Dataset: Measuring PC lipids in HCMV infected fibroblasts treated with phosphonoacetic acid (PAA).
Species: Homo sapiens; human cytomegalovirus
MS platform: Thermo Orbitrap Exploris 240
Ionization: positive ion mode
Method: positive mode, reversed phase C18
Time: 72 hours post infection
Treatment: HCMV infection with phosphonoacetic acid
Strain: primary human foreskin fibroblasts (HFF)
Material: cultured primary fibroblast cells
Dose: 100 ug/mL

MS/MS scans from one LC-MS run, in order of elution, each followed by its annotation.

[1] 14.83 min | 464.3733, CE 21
74.0964 100 C4H12N+
391.2848 3
464.3733 9 C28H50NO4+ (precursor)
ID: Ion formula probably C28H50NO4+.

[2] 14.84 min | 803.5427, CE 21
301.1416 3
413.2662 100 C24H38NaO4+
803.5408 6 C48H76NaO8+ (precursor)
ID: The ion is C48H76NaO8+. Likely class: Steroids and steroid derivatives.

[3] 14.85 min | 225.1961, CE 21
50.9740 1
88.1119 1 C5H14N+
100.1120 6 C6H14N+ (piece *NC1CCCCC1)
102.1277 6 C6H16N+
143.1176 1 C7H15N2O+ (piece *NC(=O)NC1CCCCC1)
225.1960 100 C13H25N2O+ (precursor)
ID: Best structure, with high confidence: Dicyclohexylurea, O=C(NC1CCCCC1)NC1CCCCC1 (C13H24N2O, [M+H]+). Likely class: Organic carbonic acids and derivatives.
Structure candidates for C13H24N2O [M+H]+, most likely first: Dicyclohexylurea, O=C(NC1CCCCC1)NC1CCCCC1, p=92%; other, p=8%

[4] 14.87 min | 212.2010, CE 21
70.0651 2 C4H8N+
72.0808 3 C4H10N+
84.0809 1 C5H10N+
86.0965 3 C5H12N+
100.1120 1 C6H14N+
112.1120 5 C7H14N+
140.1434 7 C9H18N+ (C4H8O lost)
152.1432 8 C10H18N+ (C3H8O lost)
154.1592 1 C10H20N+ (C3H6O lost)
164.1089 1
170.1540 3 C10H20NO+ (C3H6 lost)
173.9495 1
187.2008 1
197.9112 1
212.2009 100 C13H26NO+ (precursor)
ID: The ion is C13H26NO+.

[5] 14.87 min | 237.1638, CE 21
65.9334 1
95.0855 1
107.0855 2 C8H11+
131.0855 38 C10H11+
139.0966 1
154.1241 1
201.0697 2
219.1741 2
222.1401 3
237.1637 100 C18H21+ (precursor)
ID: The ion is C18H21+.

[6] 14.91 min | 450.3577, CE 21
60.0808 100 C3H10N+
149.0233 5 C8H5O3+
391.2839 6 C24H39O4+ (C3H9N lost)
450.3572 13 C27H48NO4+ (precursor)
ID: The ion is C27H48NO4+.

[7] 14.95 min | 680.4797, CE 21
88.1123 100
188.8908 30
202.0898 38
409.6974 29
607.3901 38 C38H56O4P+ (C4H11N lost)
663.4515 32 C42H64O4P+ (NH3 lost)
ID: The ion is C42H67NO4P+. Another ion of the same compound would help confirm this.

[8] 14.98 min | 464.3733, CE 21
57.0700 2
74.0964 100 C4H12N+
464.3729 9 C28H50NO4+ (precursor)
ID: Ion formula probably C28H50NO4+.
